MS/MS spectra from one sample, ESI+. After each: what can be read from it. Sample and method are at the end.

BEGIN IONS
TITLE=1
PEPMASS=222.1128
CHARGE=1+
58.0657 549 C3H8N+ (C9H8O3 lost)
91.0543 182 C7H7+ (C5H9NO3 lost)
93.0701 222 C7H9+ (C5H7NO3 lost)
101.0600 118 C5H9O2+ (C7H7NO lost)
113.9641 113
119.0494 472 C8H7O+ (C4H9NO2 lost)
121.0650 163 C8H9O+ (C4H7NO2 lost)
135.0442 125 C8H7O2+ (C4H9NO lost)
155.9751 187
165.0549 246 C9H9O3+ (C3H7N lost)
177.9567 118
178.1230 512 C11H16NO+ (CO2 lost)
200.9728 180
222.1129 999 precursor
END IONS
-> The ion is C12H16NO3+. Estimated probability 1.00. It comes off at 0.1 min.

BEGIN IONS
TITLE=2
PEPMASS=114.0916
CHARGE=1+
55.0548 112 C4H7+ (C2H5NO lost)
60.0449 101 C2H6NO+ (C4H6 lost)
68.0499 53 C4H6N+ (C2H6O lost)
70.0656 797 C4H8N+ (C2H4O lost)
71.0295 220
72.0283 44
72.0448 151 C3H6NO+ (C3H6 lost)
72.0812 275 C4H10N+ (C2H2O lost)
72.9375 64
82.0140 36
95.0605 277
96.0639 204
100.0245 76
114.0915 999 precursor
END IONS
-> The ion is C6H12NO+. Possibly formed in the source. Estimated probability 0.99. It comes off at 0.3 min.

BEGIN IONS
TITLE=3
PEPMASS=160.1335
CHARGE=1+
55.0548 108 C4H7+ (C4H11NO2 lost)
60.0813 301 C3H10N+ (C5H8O2 lost)
83.0494 37 C5H7O+ (C3H11NO lost)
84.0446 21 C4H6NO+ (C4H12O lost)
96.0809 40 C6H10N+ (C2H8O2 lost)
98.0602 25 C5H8NO+ (C3H10O lost)
101.0599 406 C5H9O2+ (C3H9N lost)
102.0632 23
102.0915 18 C5H12NO+ (C3H6O lost)
116.0708 17 C5H10NO2+ (C3H8 lost)
133.0348 58
142.0865 49
142.1230 19 C8H16NO+ (H2O lost)
160.1335 999 precursor
END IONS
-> The ion is C8H18NO2+. Estimated probability 1.00. It comes off at 0.3 min.

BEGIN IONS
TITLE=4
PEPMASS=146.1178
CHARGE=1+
60.0813 72 C3H10N+ (C4H6O2 lost)
72.0812 195 C4H10N+ (C3H6O2 lost)
84.0447 142 C4H6NO+ (C3H10O lost)
84.0810 75 C5H10N+ (C2H6O2 lost)
87.0443 165 C4H7O2+ (C3H9N lost)
100.1122 999 C6H14N+ (CH2O2 lost)
101.1156 65
102.0552 33
112.1123 37
128.1072 102 C7H14NO+ (H2O lost)
130.0501 66
130.0865 44 C6H12NO2+ (CH4 lost)
146.1178 529 precursor
END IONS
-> The ion is C7H16NO2+. Estimated probability 1.00. It comes off at 0.3 min.

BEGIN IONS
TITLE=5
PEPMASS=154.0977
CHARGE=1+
95.0605 999 C5H7N2+ (C2H5NO lost)
96.0638 58
112.0871 305 C5H10N3+ (C2H2O lost)
136.0872 268 C7H10N3+ (H2O lost)
154.0978 413 precursor
END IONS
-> The ion is C7H12N3O+. Estimated probability 1.00. It comes off at 0.3 min.

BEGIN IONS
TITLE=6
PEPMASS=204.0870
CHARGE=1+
60.0450 259 C2H6NO+ (C6H8O4 lost)
70.0656 303 C4H8N+ (C4H6O5 lost)
72.0812 398 C4H10N+ (C4H4O5 lost)
84.0447 404 C4H6NO+ (C4H8O4 lost)
84.0810 372 C5H10N+ (C3H4O5 lost)
85.0286 358 C4H5O2+ (C4H9NO3 lost)
100.0758 999 C5H10NO+ (C3H4O4 lost)
116.0708 414 C5H10NO2+ (C3H4O3 lost)
123.0794 410
126.0552 705 C6H8NO2+ (C2H6O3 lost)
138.0553 813 C7H8NO2+ (CH6O3 lost)
144.0658 488 C6H10NO3+ (C2H4O2 lost)
146.0815 241 C6H12NO3+ (C2H2O2 lost)
188.0920 694
END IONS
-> The ion is C8H14NO5+. Estimated probability 0.99. It comes off at 0.3 min.
Chance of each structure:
  N2-Acetyl-aminoadipate, CC(=O)NC(CCCC(=O)O)C(=O)O as [M+H]+ 7%
  N-acetylglucosamine, CC(=O)NC1C(O)OC(CO)C(O)C1O as [M+H-H2O]+ 5%
  CC(=O)NC1=CC(O)C(CO)OC1O as [M+H]+ 3%
  2-Acetamidoglucal, CC(=O)NC1=COC(CO)C(O)C1O as [M+H]+ 3%
  not listed 82%

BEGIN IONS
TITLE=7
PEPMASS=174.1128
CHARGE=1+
72.0812 306 C4H10N+ (C4H6O3 lost)
84.0446 209 C4H6NO+ (C4H10O2 lost)
86.0603 132 C4H8NO+ (C4H8O2 lost)
87.0442 125 C4H7O2+ (C4H9NO lost)
113.1075 153
114.0552 144 C5H8NO2+ (C3H8O lost)
114.0916 320 C6H12NO+ (C2H4O2 lost)
116.0708 132 C5H10NO2+ (C3H6O lost)
128.0708 278 C6H10NO2+ (C2H6O lost)
128.1072 786 C7H14NO+ (CH2O2 lost)
130.1229 137 C7H16NO+ (CO2 lost)
156.0658 473
156.1134 189
174.1127 999 precursor
END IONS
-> C8H16NO3+; most likely C8H15NO3 as [M+H]+. No structure assigned. Estimated probability 0.94. It comes off at 0.3 min.

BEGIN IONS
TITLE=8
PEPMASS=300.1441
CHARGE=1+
70.0655 83 C4H8N+
81.0338 53 C5H5O+
116.0708 136 C5H10NO2+ (C9H12O4 lost)
121.0650 832 C8H9O+ (C6H13NO5 lost)
122.0683 66
150.0916 999 C9H12NO+ (C5H10O5 lost)
151.0949 106
170.0485 47
185.0924 41
199.1080 41
264.1234 53 C14H18NO4+ (2 H2O lost)
282.1340 393 C14H20NO5+ (H2O lost)
283.1383 60
300.1443 185 precursor
END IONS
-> C14H22NO6+; most likely C14H21NO6 as [M+H]+. No structure assigned. Estimated probability 0.99. It comes off at 0.4 min.
Chance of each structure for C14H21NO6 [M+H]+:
  OCC1OC(O)(CNCCc2ccc(O)cc2)C(O)C1O (in silico) 7%
  O=C(CNCCc1ccc(O)cc1)C(O)C(O)C(O)CO (in silico) 7%
  not listed 86%

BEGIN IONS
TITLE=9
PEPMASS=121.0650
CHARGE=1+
53.0392 14
91.0544 225 C7H7+ (CH2O lost)
92.0577 15
93.0701 387 C7H9+ (CO lost)
94.0734 31
95.0493 120 C6H7O+ (C2H2 lost)
103.0544 273 C8H7+ (H2O lost)
104.0577 23
121.0650 999 precursor
END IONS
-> The ion is C8H9O+. Estimated probability 1.00. It comes off at 0.4 min.

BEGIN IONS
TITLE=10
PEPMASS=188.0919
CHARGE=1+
72.0812 77 C4H10N+ (C4H4O4 lost)
74.0604 77 C3H8NO+ (C5H6O3 lost)
84.0447 721 C4H6NO+ (C4H8O3 lost)
86.0966 764 C5H12N+ (C3H2O4 lost)
96.0809 104 C6H10N+ (C2H4O4 lost)
124.0760 161 C7H10NO+ (CH2O2 + H2O lost)
126.0552 69 C6H8NO2+ (C2H6O2 lost)
142.0866 197 C7H12NO2+ (CH2O2 lost)
142.1230 374
144.1022 365 C7H14NO2+ (CO2 lost)
144.1386 271
170.0815 999 C8H12NO3+ (H2O lost)
171.0848 92
188.0920 85 precursor
END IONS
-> The ion is C8H14NO4+. Estimated probability 0.98. It comes off at 0.4 min.

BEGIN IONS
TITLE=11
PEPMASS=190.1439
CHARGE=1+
58.0657 106 C3H8N+ (C6H12O3 lost)
69.0703 43 C5H9+ (C4H11NO3 lost)
86.0603 187 C4H8NO+ (C5H12O2 lost)
86.0966 357 C5H12N+ (C4H8O3 lost)
88.0395 69 C3H6NO2+ (C6H14O lost)
90.0551 50 C3H8NO2+ (C6H12O lost)
126.0552 82
126.1279 191 C8H16N+ (CH2O2 + H2O lost)
130.0501 47
144.1022 408 C7H14NO2+ (C2H6O lost)
144.1385 999 C8H18NO+ (CH2O2 lost)
145.1418 82
172.0970 39
190.1440 263 precursor
END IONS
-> The ion is C9H20NO3+. Estimated probability 1.00. It comes off at 0.4 min.

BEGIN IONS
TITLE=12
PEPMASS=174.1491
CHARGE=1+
58.0657 95 C3H8N+ (C6H12O2 lost)
59.0735 47
60.0813 195 C3H10N+ (C6H10O2 lost)
70.0656 65 C4H8N+ (C5H12O2 lost)
72.0811 61 C4H10N+ (C5H10O2 lost)
86.0603 96 C4H8NO+ (C5H12O lost)
86.0966 49 C5H12N+ (C4H8O2 lost)
114.0916 316 C6H12NO+ (C3H8O lost)
116.0708 76 C5H10NO2+ (C4H10 lost)
128.0708 149
131.1181 119
156.0657 49
158.0814 51
174.1491 999 precursor
END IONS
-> The ion is C9H20NO2+. Estimated probability 1.00. It comes off at 0.4 min.

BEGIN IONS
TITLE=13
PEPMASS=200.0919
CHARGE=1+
70.0656 448 C4H8N+ (C5H6O4 lost)
84.0810 996 C5H10N+ (C4H4O4 lost)
86.0603 720 C4H8NO+ (C5H6O3 lost)
86.0967 981 C5H12N+ (C4H2O4 lost)
97.0287 310 C5H5O2+ (C4H9NO2 lost)
98.0603 422 C5H8NO+ (C4H6O3 lost)
126.0916 592 C7H12NO+ (C2H2O3 lost)
131.9746 340
144.1022 999 C7H14NO2+ (C2O2 lost)
156.0657 346 C7H10NO3+ (C2H4O lost)
172.0971 875 C8H14NO3+ (CO lost)
181.0974 284
182.0815 734 C9H12NO3+ (H2O lost)
200.0920 420 precursor
END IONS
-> The ion is C9H14NO4+. Estimated probability 1.00. It comes off at 0.4 min.

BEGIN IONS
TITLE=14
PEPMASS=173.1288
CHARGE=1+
72.0447 38 C3H6NO+ (C5H11NO lost)
72.0811 175 C4H10N+ (C4H7NO2 lost)
113.1075 56 C6H13N2+ (C2H4O2 lost)
114.0915 999 C6H12NO+ (*CCCCNC(C)=O)
115.0948 62
131.1181 527 C6H15N2O+ (C2H2O lost)
132.1213 34
173.1287 117 precursor
END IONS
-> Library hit: N-(4-acetamidobutyl)acetamide; C8H16N2O2; [M+H]+; CC(=O)NCCCCNC(C)=O. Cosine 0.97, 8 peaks. It comes off at 0.5 min.

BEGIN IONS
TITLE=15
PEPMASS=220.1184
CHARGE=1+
58.0657 188 C3H8N+ (C6H10O5 lost)
60.0449 316 C2H6NO+ (C7H12O4 lost)
85.0650 999 C5H9O+ (C4H9NO4 lost)
86.0967 289 C5H12N+ (C4H6O5 lost)
90.0551 739 C3H8NO2+ (C6H10O3 lost)
126.0916 151 C7H12NO+ (C2H6O4 lost)
132.1021 248 C6H14NO2+ (C3H4O3 lost)
133.0320 201
173.1287 222
176.0709 176
178.1229 181
184.0971 254 C9H14NO3+ (2 H2O lost)
202.1076 688 C9H16NO4+ (H2O lost)
220.1183 262 precursor
END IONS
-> C9H18NO5+; most likely C9H17NO5 as [M+H]+. No structure assigned. Estimated probability 0.98. It comes off at 0.5 min.
Chance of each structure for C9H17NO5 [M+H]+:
  pantothenic acid, CC(C)(CO)C(O)C(=O)NCCC(=O)O 27%
  not listed 73%

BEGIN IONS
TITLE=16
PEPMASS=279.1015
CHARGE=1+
56.0501 218 C3H6N+
70.0656 999 C4H8N+
84.0446 324 C4H6NO+ (C6H13NO4S lost)
84.0810 55 C5H10N+ (C5H9NO5S lost)
102.0551 55 C4H8NO2+ (*CCC(N)C(=O)O)
104.0530 569 C4H10NS+ (C6H9NO5 lost)
120.0810 56 C8H10N+ (C2H9NO5S lost)
130.0502 150 C5H8NO3+ (*C(=O)CCC(N)C(=O)O)
133.0320 583 C5H9O2S+ (*C(CCSC)C(=O)O)
150.0587 835 C5H12NO2S+ (*NC(CCSC)C(=O)O)
214.1439 64
216.0694 68 C9H14NO3S+ (CH5NO2 lost)
260.1501 58
279.0986 120 precursor
END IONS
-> gamma-Glutamylmethionine, CSCCC(NC(=O)CCC(N)C(=O)O)C(=O)O; C10H18N2O5S, [M+H]+. No standard was run. Class: Carboxylic acids and derivatives. Estimated probability 0.95. It comes off at 0.5 min.
Chance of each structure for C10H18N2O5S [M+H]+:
  gamma-Glutamylmethionine, CSCCC(NC(=O)CCC(N)C(=O)O)C(=O)O 95%
  not listed 5%

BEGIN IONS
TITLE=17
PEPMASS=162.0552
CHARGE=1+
84.9600 8
85.0650 15
91.0543 5 C7H7+ (C2HNO2 lost)
105.0337 71 C7H5O+ (C2H3NO lost)
106.0654 9 C7H8N+ (C2O2 lost)
107.0493 5 C7H7O+ (C2HNO lost)
116.0497 38 C8H6N+ (CH2O2 lost)
116.0708 6
134.0603 106 C8H8NO+ (CO lost)
135.0635 9
144.0446 59 C9H6NO+ (H2O lost)
145.0480 5
162.0552 999 precursor
END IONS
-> The ion is C9H8NO2+. Estimated probability 1.00. It comes off at 0.5 min.

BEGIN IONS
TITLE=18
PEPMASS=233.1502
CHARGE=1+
56.0501 103 C3H6N+ (C7H15NO4 lost)
58.0657 35
70.0656 34
74.0604 999 C3H8NO+ (C7H13NO3 lost)
75.0638 31
84.0447 31
86.0967 241 C5H12N+ (C5H9NO4 lost)
101.0712 49 C4H9N2O+ (C6H12O3 lost)
132.1022 320 C6H14NO2+ (C4H7NO2 lost)
187.1444 270 C9H19N2O2+ (CH2O2 lost)
215.1395 53 C10H19N2O3+ (H2O lost)
233.1505 134 precursor
END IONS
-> The ion is C10H21N2O4+. Estimated probability 1.00. It comes off at 0.5 min.

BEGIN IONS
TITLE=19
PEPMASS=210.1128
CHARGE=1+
57.0705 390 C4H9+ (C7H7NO3 lost)
87.0443 62 C4H7O2+ (C7H9NO lost)
105.0337 512 C7H5O+ (C4H11NO2 lost)
110.0603 102 C6H8NO+ (C5H8O2 lost)
121.0651 112 C8H9O+ (C3H7NO2 lost)
126.0222 500
149.0601 837 C9H9O2+ (C2H7NO lost)
150.0632 55
164.1073 999 C10H14NO+ (CH2O2 lost)
165.1105 107
166.0502 79 C8H8NO3+ (C3H8 lost)
169.0975 49
193.1082 64
210.1129 302 precursor
END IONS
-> The ion is C11H16NO3+. Estimated probability 0.99. It comes off at 0.5 min.

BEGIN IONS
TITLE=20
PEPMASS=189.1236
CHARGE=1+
69.0703 85 C5H9+ (C3H8N2O3 lost)
75.0556 221 C2H7N2O+ (C6H10O2 lost)
86.0966 999 C5H12N+ (C3H5NO3 lost)
100.0758 156 C5H10NO+ (C3H7NO2 lost)
109.1014 159
130.0502 53 C5H8NO3+ (C3H9N lost)
132.1021 508 C6H14NO2+ (C2H3NO lost)
137.0963 55
143.1181 777 C7H15N2O+ (CH2O2 lost)
144.1214 59
146.0602 158
154.1229 83
172.0970 81 C8H14NO3+ (NH3 lost)
172.1335 145
END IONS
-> C8H17N2O3+; most likely C8H16N2O3 as [M+H]+. No structure assigned. Class: Carboxylic acids and derivatives. Estimated probability 0.90. It comes off at 0.6 min.
Chance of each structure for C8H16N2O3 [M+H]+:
  Gly-Ile, CCC(C)C(NC(=O)CN)C(=O)O 14%
  Gly-Leu, CC(C)CC(NC(=O)CN)C(=O)O 12%
  not listed 74%

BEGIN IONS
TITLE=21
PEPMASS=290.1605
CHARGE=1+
60.0813 250 C3H10N+
84.0810 512 C5H10N+
85.0286 955 C4H5O2+
86.0967 696 C5H12N+
109.0763 465
111.0443 467 C6H7O2+ (C7H17NO4 lost)
126.1029 259
129.0548 275 C6H9O3+ (C7H15NO3 lost)
143.1182 544
173.1288 999
201.1234 215
213.0762 244 C10H13O5+ (C3H11NO lost)
231.0868 266 C10H15O6+ (C3H9N lost)
290.1628 890 precursor
END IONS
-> Fragments are those of a acylcarnitine. Mass fits CAR 6:1;O2, C13H23NO6, as [M+H]+. Only the carbons, unsaturation and extra oxygens of the chain are known. It comes off at 0.6 min.

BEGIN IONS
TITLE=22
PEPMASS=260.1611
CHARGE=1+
83.0606 429 C4H7N2+ (C7H15NO4 lost)
84.0446 467 C4H6NO+ (C7H16N2O3 lost)
86.0967 574 C5H12N+ (C6H10N2O4 lost)
129.0661 106 C5H9N2O2+ (C6H13NO2 lost)
130.0502 103 C5H8NO3+ (C6H14N2O lost)
132.1021 461 C6H14NO2+ (C5H8N2O2 lost)
142.0502 126 C6H8NO3+ (C5H14N2O lost)
143.1182 89 C7H15N2O+ (C4H7NO3 lost)
196.1448 171 C10H18N3O+ (CH2O2 + H2O lost)
197.1287 558 C10H17N2O2+ (CH5NO2 lost)
214.1077 143 C10H16NO4+ (CH6N2 lost)
242.1503 999 C11H20N3O3+ (H2O lost)
243.1344 488 C11H19N2O4+ (NH3 lost)
243.1534 120
END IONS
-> C11H22N3O4+; most likely C11H21N3O4 as [M+H]+. No structure assigned. Estimated probability 0.98. It comes off at 0.6 min.
Chance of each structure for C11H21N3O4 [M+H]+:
  Gln-Ile, CCC(C)C(NC(=O)C(N)CCC(N)=O)C(=O)O 10%
  Gln-Leu, CC(C)CC(NC(=O)C(N)CCC(N)=O)C(=O)O 6%
  not listed 84%

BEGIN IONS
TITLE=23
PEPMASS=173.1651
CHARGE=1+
57.0704 61 C4H9+ (C5H12N2O lost)
72.0811 440 C4H10N+ (C5H11NO lost)
85.0650 71 C5H9O+ (C4H12N2 lost)
114.0915 54 C6H12NO+ (C3H9N lost)
156.1385 999 C9H18NO+ (NH3 lost)
157.1418 104
173.1651 249 precursor
END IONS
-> C9H21N2O+; most likely C9H20N2O as [M+H]+. No structure assigned. Estimated probability 0.99. It comes off at 0.6 min.

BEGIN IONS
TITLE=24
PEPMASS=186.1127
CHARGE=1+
69.0703 599 C5H9+ (C4H7NO3 lost)
72.0812 230 C4H10N+ (C5H6O3 lost)
100.0394 932 C4H6NO2+ (C5H10O lost)
101.0235 243 C4H5O3+ (C5H11N lost)
109.0650 141 C7H9O+ (C2H7NO2 lost)
109.1014 146 C8H13+ (CH3NO3 lost)
114.0915 999 C6H12NO+ (C3H4O2 lost)
118.0500 208 C4H8NO3+ (C5H8 lost)
128.1072 467 C7H14NO+ (C2H2O2 lost)
131.1181 746
145.1337 198
163.9405 185
168.1021 147 C9H14NO2+ (H2O lost)
186.1127 902 precursor
END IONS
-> The ion is C9H16NO3+. Estimated probability 1.00. It comes off at 0.7 min.

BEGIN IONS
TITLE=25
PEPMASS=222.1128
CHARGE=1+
58.0657 385 C3H8N+ (C9H8O3 lost)
60.0449 123 C2H6NO+ (C10H10O2 lost)
91.0543 133 C7H7+ (C5H9NO3 lost)
93.0700 133 C7H9+ (C5H7NO3 lost)
119.0494 383 C8H7O+ (C4H9NO2 lost)
120.0810 587 C8H10N+ (C4H6O3 lost)
121.0650 120 C8H9O+ (C4H7NO2 lost)
123.0443 999 C7H7O2+ (C5H9NO lost)
135.0443 128 C8H7O2+ (C4H9NO lost)
163.0392 109 C9H7O3+ (C3H9N lost)
165.0549 843 C9H9O3+ (C3H7N lost)
176.1073 345 C11H14NO+ (CH2O2 lost)
178.1229 365 C11H16NO+ (CO2 lost)
222.1128 823 precursor
END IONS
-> C12H16NO3+; most likely C12H15NO3 as [M+H]+. No structure assigned. Estimated probability 0.94. It comes off at 0.7 min.
Chance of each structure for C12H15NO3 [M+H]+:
  2-(cyclopropylamino)-3-(4-hydroxyphenyl)propanoic acid, O=C(O)C(Cc1ccc(O)cc1)NC1CC1 32%
  3-(4-hydroxyphenyl)-2-(prop-2-enylamino)propanoic acid, C=CCNC(Cc1ccc(O)cc1)C(=O)O 18%
  not listed 50%

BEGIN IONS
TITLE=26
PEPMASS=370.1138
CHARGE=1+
70.0656 66 C4H8N+
81.0338 38
84.0810 32
162.0552 999 C9H8NO2+
163.0585 73
190.0501 196 C10H8NO3+ (C6H12O6 lost)
208.0608 170 C10H10NO4+ (C6H10O5 lost)
224.1032 38
334.0925 43 C16H16NO7+ (2 H2O lost)
END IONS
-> C16H20NO9+; most likely C16H19NO9 as [M+H]+. No structure assigned. Estimated probability 0.96. It comes off at 0.7 min.

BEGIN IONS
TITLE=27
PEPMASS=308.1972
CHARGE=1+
58.0656 42 C3H8N+
72.0812 22 C4H10N+
84.0810 121 C5H10N+
86.0966 21 C5H12N+
126.0914 23 C7H12NO+ (C9H14N2O2 lost)
130.0864 52 C6H12NO2+ (C10H14N2O lost)
137.1075 146 C8H13N2+ (C8H13NO3 lost)
221.1651 33 C13H21N2O+ (C3H5NO2 lost)
261.1603 151 C15H21N2O2+ (CH5NO lost)
262.1636 43
264.2073 96 C15H26N3O+ (CO2 lost)
266.1865 64 C14H24N3O2+ (C2H2O lost)
290.1867 22 C16H24N3O2+ (H2O lost)
308.1971 999 precursor
END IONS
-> C16H26N3O3+; most likely C16H25N3O3 as [M+H]+. No structure assigned. Estimated probability 0.70. It comes off at 0.7 min.

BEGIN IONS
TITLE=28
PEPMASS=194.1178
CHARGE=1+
58.0657 101 C3H8N+ (C8H8O2 lost)
89.0599 63
95.0606 229
112.0871 130
123.0555 56
135.0442 292 C8H7O2+ (C3H9N lost)
136.0758 75 C8H10NO+ (C3H6O lost)
148.1123 443 C10H14N+ (CH2O2 lost)
149.1158 52
149.9619 36
170.9733 39
172.9779 38
178.1339 58
194.1178 999 precursor
END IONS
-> C11H16NO2+; most likely C11H15NO2 as [M+H]+. No structure assigned. Estimated probability 0.92. It comes off at 0.7 min.
Chance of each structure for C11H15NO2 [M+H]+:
  2-phenyl-2-(propylamino)acetic acid, CCCNC(C(=O)O)c1ccccc1 42%
  not listed 58%

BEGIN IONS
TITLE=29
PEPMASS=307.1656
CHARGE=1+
58.0657 35 C3H8N+
84.0810 67 C5H10N+
126.0916 21 C7H12NO+ (C9H11NO3 lost)
130.0865 33 C6H12NO2+ (C10H11NO2 lost)
137.1076 89 C8H13N2+ (C8H10O4 lost)
203.0819 48 C11H11N2O2+ (C5H12O2 lost)
221.1652 20 C13H21N2O+ (C3H2O3 lost)
225.0638 106
227.0798 41
261.1602 231 C15H21N2O2+ (CH2O2 lost)
262.1638 39
264.2074 51
266.1867 38
307.1657 999 precursor
END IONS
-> The ion is C16H23N2O4+. Estimated probability 0.98. It comes off at 0.7 min.

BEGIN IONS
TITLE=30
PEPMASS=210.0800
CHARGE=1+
57.0705 197 C4H9+ (C3H7NO4S lost)
85.0650 134 C5H9O+ (C2H7NO3S lost)
105.0337 194 C7H5O+ (H11NO3S lost)
108.0116 39
126.0222 999 C2H8NO3S+ (C5H8O lost)
149.0600 321
END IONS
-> C7H16NO4S+; most likely C7H15NO4S as [M+H]+. No structure assigned. Estimated probability 0.96. It comes off at 0.7 min.

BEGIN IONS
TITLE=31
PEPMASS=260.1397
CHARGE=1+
70.0655 204 C4H8N+ (C10H10N2O2 lost)
86.0967 79 C5H12N+ (C9H6N2O2 lost)
95.0605 999 C5H7N2+ (C9H11NO2 lost)
96.0639 46
101.0710 49
102.0550 42
107.0493 72 C7H7O+ (C7H11N3O lost)
112.0871 632 C5H10N3+ (C9H8O2 lost)
121.0650 868 C8H9O+ (C6H9N3O lost)
122.0686 72
132.1022 91 C6H14NO2+ (C8H4N2 lost)
140.0345 86
242.1294 94 C14H16N3O+ (H2O lost)
260.1398 713 precursor
END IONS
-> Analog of FA 9:4 amide of histamine; mass difference +15.9949, +O. (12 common, 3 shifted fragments) Formula C14H17N3O2, [M+H]+. The scaffold is a hypothesis. It comes off at 0.7 min.

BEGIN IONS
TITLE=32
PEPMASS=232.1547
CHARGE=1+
60.0449 163 C2H6NO+ (C9H16O3 lost)
60.0813 123 C3H10N+ (C8H12O4 lost)
70.0656 110 C4H8N+ (C7H14O4 lost)
74.0604 117 C3H8NO+ (C8H14O3 lost)
85.0286 999 C4H5O2+ (C7H17NO2 lost)
86.0967 666 C5H12N+ (C6H10O4 lost)
148.0040 96
155.0704 90 C8H11O3+ (C3H11NO lost)
173.0812 183 C8H13O4+ (C3H9N lost)
187.1442 102
214.0170 76
215.0818 72
217.1073 112
232.1548 420 precursor
END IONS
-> Level 3: CAR 4:0 | C11H21NO4 | [M+H]+. The spectrum gives chain length, not branching or attachment site. It comes off at 0.8 min.

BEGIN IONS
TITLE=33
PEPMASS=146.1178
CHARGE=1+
69.0703 71 C5H9+ (C2H7NO2 lost)
72.0812 130 C4H10N+ (C3H6O2 lost)
84.0447 76 C4H6NO+ (C3H10O lost)
84.0810 100 C5H10N+ (C2H6O2 lost)
86.0967 999 C5H12N+ (C2H4O2 lost)
87.1000 62
100.1122 260 C6H14N+ (CH2O2 lost)
112.1123 32
118.0653 58
123.9647 63
128.0497 66
130.0503 34
130.0866 50 C6H12NO2+ (CH4 lost)
146.1178 116 precursor
END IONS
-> The ion is C7H16NO2+. Class: Carboxylic acids and derivatives. Estimated probability 1.00. It comes off at 0.8 min.

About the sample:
Species: Mus musculus
Acquired on: Q Exactive
Study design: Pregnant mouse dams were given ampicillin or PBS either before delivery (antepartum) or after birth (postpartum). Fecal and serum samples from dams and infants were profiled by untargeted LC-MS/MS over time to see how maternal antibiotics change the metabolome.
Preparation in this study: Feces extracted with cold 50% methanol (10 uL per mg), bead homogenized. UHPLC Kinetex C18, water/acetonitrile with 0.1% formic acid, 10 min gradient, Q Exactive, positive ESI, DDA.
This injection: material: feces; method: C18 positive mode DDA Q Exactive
Dataset: Maternal Infant Mouse Antibiotics
